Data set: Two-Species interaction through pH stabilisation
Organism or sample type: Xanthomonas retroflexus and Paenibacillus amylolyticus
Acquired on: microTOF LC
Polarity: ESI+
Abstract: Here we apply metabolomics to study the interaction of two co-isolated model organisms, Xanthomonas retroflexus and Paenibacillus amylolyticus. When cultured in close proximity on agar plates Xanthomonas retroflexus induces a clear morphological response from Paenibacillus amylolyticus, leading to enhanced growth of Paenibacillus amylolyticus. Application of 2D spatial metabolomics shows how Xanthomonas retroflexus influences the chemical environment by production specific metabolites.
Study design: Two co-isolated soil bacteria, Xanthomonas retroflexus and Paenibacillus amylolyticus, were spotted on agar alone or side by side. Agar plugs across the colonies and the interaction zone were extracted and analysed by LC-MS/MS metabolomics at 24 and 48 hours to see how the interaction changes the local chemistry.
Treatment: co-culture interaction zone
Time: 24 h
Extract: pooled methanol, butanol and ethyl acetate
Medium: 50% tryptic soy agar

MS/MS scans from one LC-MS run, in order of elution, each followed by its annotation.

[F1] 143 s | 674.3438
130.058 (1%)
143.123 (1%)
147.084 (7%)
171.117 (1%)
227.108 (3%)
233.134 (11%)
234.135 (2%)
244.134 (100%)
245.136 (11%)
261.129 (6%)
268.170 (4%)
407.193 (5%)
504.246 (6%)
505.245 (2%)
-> Ion C32H48N7O9+, likely [M+H]+ of C32H47N7O9; structure open. Confidence 0.97.
Assigned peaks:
- m/z 233.134 C18H17+
Possible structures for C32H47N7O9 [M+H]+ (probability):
- CC(N)C(=O)NC(C(=O)N1CCCC1C(=O)NC(Cc1ccc(O)cc1)C(=O)N1CCCC1C(=O)NC(CCC(N)=O)C(=O)O)C(C)C: 0.45
- something else: 0.55

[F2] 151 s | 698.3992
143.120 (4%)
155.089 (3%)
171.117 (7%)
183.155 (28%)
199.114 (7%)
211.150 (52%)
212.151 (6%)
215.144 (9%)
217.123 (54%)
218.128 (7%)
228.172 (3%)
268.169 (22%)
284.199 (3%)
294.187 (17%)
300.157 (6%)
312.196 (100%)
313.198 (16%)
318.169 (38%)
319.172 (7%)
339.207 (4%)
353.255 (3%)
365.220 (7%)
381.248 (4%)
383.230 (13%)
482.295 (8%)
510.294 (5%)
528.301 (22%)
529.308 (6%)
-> Ion C32H56N7O10+, likely [M+H]+ of C32H55N7O10; structure open. Class: Polypeptides. Confidence 0.98.
Assigned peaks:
- m/z 529.308 C27H45O10+ (loss of C5H11N7)
- m/z 215.144 C15H19O+
- m/z 211.150 C16H19+
- m/z 171.117 C13H15+

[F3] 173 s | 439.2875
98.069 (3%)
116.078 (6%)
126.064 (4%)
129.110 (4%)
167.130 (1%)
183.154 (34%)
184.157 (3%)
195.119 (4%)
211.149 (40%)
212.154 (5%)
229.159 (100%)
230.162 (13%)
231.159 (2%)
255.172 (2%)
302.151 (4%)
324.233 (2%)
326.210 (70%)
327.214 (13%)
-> Ion C22H39N4O5+, likely [M+H]+ of C22H38N4O5; structure open. Class: Polypeptides. Confidence 0.97.
Assigned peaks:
- m/z 229.159 C16H21O+
- m/z 211.149 C16H19+
Possible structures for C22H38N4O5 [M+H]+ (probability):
- CC(C)CC(N)C(=O)N1CCCC1C(=O)N1CCCC1C(=O)NC(CC(C)C)C(=O)O: 0.13
- CCC(C)C(N)C(=O)N1CCCC1C(=O)N1CCCC1C(=O)NC(CC(C)C)C(=O)O (in silico): 0.06
- CCC(C)C(N)C(=O)N1CCCC1C(=O)N1CCCC1C(=O)NC(C(=O)O)C(C)CC (in silico): 0.05
- CCC(C)C(NC(=O)C1CCCN1C(=O)C1CCCN1C(=O)C(N)CC(C)C)C(=O)O (in silico): 0.04
- something else: 0.72

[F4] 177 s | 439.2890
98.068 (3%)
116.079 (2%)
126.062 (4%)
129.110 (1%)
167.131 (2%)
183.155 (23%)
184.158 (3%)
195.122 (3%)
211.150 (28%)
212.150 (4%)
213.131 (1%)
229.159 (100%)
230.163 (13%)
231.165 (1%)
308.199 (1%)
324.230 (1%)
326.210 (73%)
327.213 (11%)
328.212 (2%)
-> Ion C22H39N4O5+, likely [M+H]+ of C22H38N4O5; structure open. Class: Polypeptides. Confidence 0.98.
Assigned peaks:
- m/z 229.159 C16H21O+
- m/z 211.150 C16H19+
Possible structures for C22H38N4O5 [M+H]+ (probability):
- CC(C)CC(N)C(=O)N1CCCC1C(=O)N1CCCC1C(=O)NC(CC(C)C)C(=O)O: 0.13
- CCC(C)C(N)C(=O)N1CCCC1C(=O)N1CCCC1C(=O)NC(CC(C)C)C(=O)O (in silico): 0.06
- CCC(C)C(N)C(=O)N1CCCC1C(=O)N1CCCC1C(=O)NC(C(=O)O)C(C)CC (in silico): 0.05
- CCC(C)C(NC(=O)C1CCCN1C(=O)C1CCCN1C(=O)C(N)CC(C)C)C(=O)O (in silico): 0.04
- something else: 0.72

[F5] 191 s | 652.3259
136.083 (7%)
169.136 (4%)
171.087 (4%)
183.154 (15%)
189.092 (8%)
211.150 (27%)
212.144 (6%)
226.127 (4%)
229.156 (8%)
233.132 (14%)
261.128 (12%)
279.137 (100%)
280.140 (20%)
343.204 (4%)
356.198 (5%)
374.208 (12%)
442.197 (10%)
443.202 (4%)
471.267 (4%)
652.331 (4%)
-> Ion C34H46N5O8+, likely [M+H]+ of C34H45N5O8; structure open. Confidence 0.96.
Assigned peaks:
- m/z 652.331 C34H46N5O8+ (precursor)
- m/z 229.156 C11H21N2O3+
- m/z 212.144 C15H18N+
- m/z 211.150 C16H19+
- m/z 189.092 C12H13O2+
Possible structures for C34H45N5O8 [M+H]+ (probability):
- CC(C)CC(N)C(=O)N1CCCC1C(=O)NC(Cc1ccc(O)cc1)C(=O)N1CCCC1C(=O)NC(Cc1ccc(O)cc1)C(=O)O: 0.46
- CCC(C)C(N)C(=O)N1CCCC1C(=O)NC(Cc1ccc(O)cc1)C(=O)N1CCCC1C(=O)NC(Cc1ccc(O)cc1)C(=O)O (in silico): 0.06
- something else: 0.48

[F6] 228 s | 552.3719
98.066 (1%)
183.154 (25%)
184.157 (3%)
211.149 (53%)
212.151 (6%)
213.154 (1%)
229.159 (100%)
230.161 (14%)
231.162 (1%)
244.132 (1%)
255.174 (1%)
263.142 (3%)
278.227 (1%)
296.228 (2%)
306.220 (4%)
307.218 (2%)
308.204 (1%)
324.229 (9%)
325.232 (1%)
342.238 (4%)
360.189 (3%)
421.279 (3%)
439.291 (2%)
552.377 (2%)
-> Ion C28H50N5O6+, likely [M+H]+ of C28H49N5O6; structure open. Class: Carboxylic acids and derivatives. Confidence 0.93.
Assigned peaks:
- m/z 552.377 C28H50N5O6+ (precursor)
- m/z 306.220 C17H28N3O2+
- m/z 229.159 C16H21O+
- m/z 211.149 C16H19+
Possible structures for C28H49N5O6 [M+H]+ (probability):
- CCC(C)C(N)C(=O)N1CCCC1C(=O)NC(C(=O)N1CCCC1C(=O)NC(C(=O)O)C(C)CC)C(C)CC (in silico): 0.15
- CC(C)CC(N)C(=O)N1CCCC1C(=O)NC(CC(C)C)C(=O)N1CCCC1C(=O)NC(CC(C)C)C(=O)O: 0.07
- something else: 0.78

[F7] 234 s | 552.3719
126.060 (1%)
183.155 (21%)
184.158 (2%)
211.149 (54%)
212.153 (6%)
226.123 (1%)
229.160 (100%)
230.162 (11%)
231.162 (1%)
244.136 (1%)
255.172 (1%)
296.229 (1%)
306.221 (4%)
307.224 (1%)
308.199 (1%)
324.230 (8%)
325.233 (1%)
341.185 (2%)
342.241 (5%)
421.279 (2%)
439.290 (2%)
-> Ion C28H50N5O6+, likely [M+H]+ of C28H49N5O6; structure open. Class: Carboxylic acids and derivatives. Confidence 0.93.
Assigned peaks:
- m/z 324.230 C17H30N3O3+
- m/z 306.221 C17H28N3O2+
- m/z 229.160 C16H21O+
- m/z 211.149 C16H19+
Possible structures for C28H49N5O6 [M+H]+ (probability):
- CCC(C)C(N)C(=O)N1CCCC1C(=O)NC(C(=O)N1CCCC1C(=O)NC(C(=O)O)C(C)CC)C(C)CC (in silico): 0.15
- CC(C)CC(N)C(=O)N1CCCC1C(=O)NC(CC(C)C)C(=O)N1CCCC1C(=O)NC(CC(C)C)C(=O)O: 0.07
- something else: 0.78

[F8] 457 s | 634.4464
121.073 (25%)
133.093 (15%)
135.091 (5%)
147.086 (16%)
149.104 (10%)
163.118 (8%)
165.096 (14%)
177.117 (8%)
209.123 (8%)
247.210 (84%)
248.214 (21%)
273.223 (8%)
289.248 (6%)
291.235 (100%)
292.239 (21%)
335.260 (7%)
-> Ion formula C33H64NO10+; adduct and structure open. Class: Phenol ethers. Confidence 0.99.
Assigned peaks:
- m/z 335.260 C21H35O3+
- m/z 291.235 C19H31O2+
- m/z 273.223 C19H29O+
- m/z 247.210 C17H27O+

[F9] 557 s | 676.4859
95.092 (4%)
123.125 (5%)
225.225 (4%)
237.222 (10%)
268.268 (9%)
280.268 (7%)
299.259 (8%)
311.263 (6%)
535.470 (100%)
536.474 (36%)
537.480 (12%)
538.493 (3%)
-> Ion C36H71NO8P+, likely [M+H]+ of C36H70NO8P; structure open. Class: Glycerophospholipids. Confidence 0.98.
Assigned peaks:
- m/z 299.259 C18H35O3+
- m/z 280.268 C18H34NO+
- m/z 268.268 C17H34NO+
- m/z 237.222 C16H29O+
- m/z 225.225 C15H29O+

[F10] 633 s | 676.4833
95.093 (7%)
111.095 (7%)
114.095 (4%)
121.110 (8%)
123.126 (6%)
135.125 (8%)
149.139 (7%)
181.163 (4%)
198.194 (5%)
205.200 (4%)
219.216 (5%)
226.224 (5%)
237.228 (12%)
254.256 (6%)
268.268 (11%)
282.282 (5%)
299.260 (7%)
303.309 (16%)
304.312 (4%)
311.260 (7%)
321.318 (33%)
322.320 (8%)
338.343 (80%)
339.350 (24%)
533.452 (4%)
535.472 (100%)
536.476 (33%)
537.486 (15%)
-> Ion C36H71NO8P+, likely [M+H]+ of C36H70NO8P; structure open. Class: Glycerophospholipids. Confidence 0.90.
Assigned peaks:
- m/z 535.472 C34H63O4+ (loss of C2H8NO4P)
- m/z 338.343 C22H44NO+
- m/z 321.318 C22H41O+
- m/z 311.260 C19H35O3+
- m/z 303.309 C22H39+
- m/z 299.260 C18H35O3+
- m/z 282.282 C18H36NO+
- m/z 268.268 C17H34NO+

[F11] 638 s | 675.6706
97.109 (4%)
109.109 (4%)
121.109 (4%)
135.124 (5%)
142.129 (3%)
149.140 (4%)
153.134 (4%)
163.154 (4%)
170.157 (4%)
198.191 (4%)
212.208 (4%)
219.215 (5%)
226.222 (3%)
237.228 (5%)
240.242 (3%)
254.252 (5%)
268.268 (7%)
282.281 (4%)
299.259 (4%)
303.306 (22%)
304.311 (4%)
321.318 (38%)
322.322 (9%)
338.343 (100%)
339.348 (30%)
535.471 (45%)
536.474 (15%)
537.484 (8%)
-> Ion formula C44H87N2O2+; adduct and structure open. Confidence 0.99.
Assigned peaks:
- m/z 338.343 C22H44NO+
- m/z 321.318 C22H41O+
- m/z 303.306 C22H39+
- m/z 282.281 C18H36NO+
- m/z 268.268 C17H34NO+
- m/z 254.252 C16H32NO+

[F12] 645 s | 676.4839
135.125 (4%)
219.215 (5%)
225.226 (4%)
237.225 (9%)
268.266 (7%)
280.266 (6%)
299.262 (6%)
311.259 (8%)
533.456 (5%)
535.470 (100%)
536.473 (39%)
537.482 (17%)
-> Ion C36H71NO8P+, likely [M+H]+ of C36H70NO8P; structure open. Class: Glycerophospholipids. Confidence 0.98.
Assigned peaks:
- m/z 311.259 C19H35O3+
- m/z 299.262 C18H35O3+
- m/z 280.266 C18H34NO+
- m/z 268.266 C17H34NO+
- m/z 237.225 C16H29O+

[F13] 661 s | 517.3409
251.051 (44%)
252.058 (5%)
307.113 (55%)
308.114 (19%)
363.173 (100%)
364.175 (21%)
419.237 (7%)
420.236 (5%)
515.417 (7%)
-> Ion C31H50O4P+, likely [M+H]+ of C31H49O4P; structure open. Class: Organic phosphoric acids and derivatives. Confidence 0.95.
Assigned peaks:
- m/z 419.237 C24H36O4P+ (loss of C7H14)
- m/z 363.173 C20H28O4P+ (loss of C11H22)
- m/z 307.113 C16H20O4P+
Possible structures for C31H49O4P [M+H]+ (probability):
- CC(C)OP(=O)(Oc1ccc(C(C)(C)C)cc1C(C)(C)C)Oc1ccc(C(C)(C)C)cc1C(C)(C)C (in silico): 0.14
- CCCOP(=O)(Oc1ccc(C(C)(C)C)cc1C(C)(C)C)Oc1ccc(C(C)(C)C)cc1C(C)(C)C (in silico): 0.06
- something else: 0.80

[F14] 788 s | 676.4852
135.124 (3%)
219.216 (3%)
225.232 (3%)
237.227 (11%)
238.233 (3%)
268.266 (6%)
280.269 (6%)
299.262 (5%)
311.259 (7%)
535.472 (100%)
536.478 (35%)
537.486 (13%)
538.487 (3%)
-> Ion C36H71NO8P+, likely [M+H]+ of C36H70NO8P; structure open. Class: Glycerophospholipids. Confidence 0.96.
Assigned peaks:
- m/z 536.478 C30H67NO4P+ (loss of C6H4O4)
- m/z 535.472 C34H63O4+ (loss of C2H8NO4P)
- m/z 311.259 C19H35O3+
- m/z 299.262 C18H35O3+
- m/z 268.266 C17H34NO+
